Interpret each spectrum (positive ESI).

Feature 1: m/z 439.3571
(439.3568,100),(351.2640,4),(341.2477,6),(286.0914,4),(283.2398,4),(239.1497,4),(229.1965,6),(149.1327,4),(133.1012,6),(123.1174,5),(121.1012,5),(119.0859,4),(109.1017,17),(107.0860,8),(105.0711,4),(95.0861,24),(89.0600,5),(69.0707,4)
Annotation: The ion is C30H47O2+. (p = 0.96). tR 7.1 min.
Peaks:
  69.0707 = C5H9+
  95.0861 = C7H11+
  105.0711 = C8H9+
  107.0860 = C8H11+
  109.1017 = C8H13+
  119.0859 = C9H11+
  121.1012 = C9H13+
  123.1174 = C9H15+
  133.1012 = C10H13+
  149.1327 = C11H17+
  229.1965 = C17H25+
  341.2477 = C23H33O2+
  439.3568 = precursor

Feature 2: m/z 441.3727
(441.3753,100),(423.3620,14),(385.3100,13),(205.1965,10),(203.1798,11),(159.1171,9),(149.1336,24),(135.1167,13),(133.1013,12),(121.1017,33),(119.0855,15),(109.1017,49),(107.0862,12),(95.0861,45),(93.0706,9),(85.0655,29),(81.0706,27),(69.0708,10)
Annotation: The ion is C30H49O2+. (p = 1.00). tR 7.2 min.
Peaks:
  69.0708 = C5H9+
  81.0706 = C6H9+
  85.0655 = C5H9O+
  93.0706 = C7H9+
  95.0861 = C7H11+
  107.0862 = C8H11+
  109.1017 = C8H13+
  119.0855 = C9H11+
  121.1017 = C9H13+
  133.1013 = C10H13+
  135.1167 = C10H15+
  149.1336 = C11H17+
  159.1171 = C12H15+
  203.1798 = C15H23+
  205.1965 = C15H25+
  385.3100 = C26H41O2+
  423.3620 = C30H47O+
  441.3753 = precursor

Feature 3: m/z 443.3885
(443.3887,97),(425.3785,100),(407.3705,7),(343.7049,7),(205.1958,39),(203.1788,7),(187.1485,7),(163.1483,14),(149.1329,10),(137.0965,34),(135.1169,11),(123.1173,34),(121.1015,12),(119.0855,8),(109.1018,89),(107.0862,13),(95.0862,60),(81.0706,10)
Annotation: Likely formula C30H50O2 ([M+H]+, ion C30H51O2+). Likely class: Prenol lipids. (p = 0.77). tR 7.3 min.
Structure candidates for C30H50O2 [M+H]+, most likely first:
  CERIN, CC1C(=O)C(O)CC2C1(C)CCC1C2(C)CCC2(C)C3CC(C)(C)CCC3(C)CCC12C (13%)
  CC1(C)CCC2(C)CCC3(C)C4CC=C5C(C(O)CC(O)C5(C)C)C4(C)CCC3(C)C2C1 (10%)
  22-Hydroxy-1-hopanone, CC(C)(O)C1CCC2(C)C1CCC1(C)C2CCC2C3(C)C(=O)CCC(C)(C)C3CCC21C (6%)
  Dipterocarpol, CC(C)=CCCC(C)(O)C1CCC2(C)C1CCC1C3(C)CCC(=O)C(C)(C)C3CCC12C (5%)
  1beta-hydroxyfriedelin, CC1C(=O)CC(O)C2C1(C)CCC1C2(C)CCC2(C)C3CC(C)(C)CCC3(C)CCC12C (5%)
  none of these (61%)
Peaks:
  81.0706 = C6H9+
  95.0862 = C7H11+
  107.0862 = C8H11+
  109.1018 = C8H13+
  119.0855 = C9H11+
  121.1015 = C9H13+
  123.1173 = C9H15+
  135.1169 = C10H15+
  137.0965 = C9H13O+
  149.1329 = C11H17+
  163.1483 = C12H19+
  187.1485 = C14H19+
  205.1958 = C15H25+
  407.3705 = C30H47+
  425.3785 = C30H49O+
  443.3887 = precursor

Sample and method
Organism: Astrotrichilia valiandra
MS platform: Q Exactive
Extract: ethyl acetate (100%)
Material: leaves
Method: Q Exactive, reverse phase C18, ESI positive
Data set: sdiv ecometabolomics toydataset
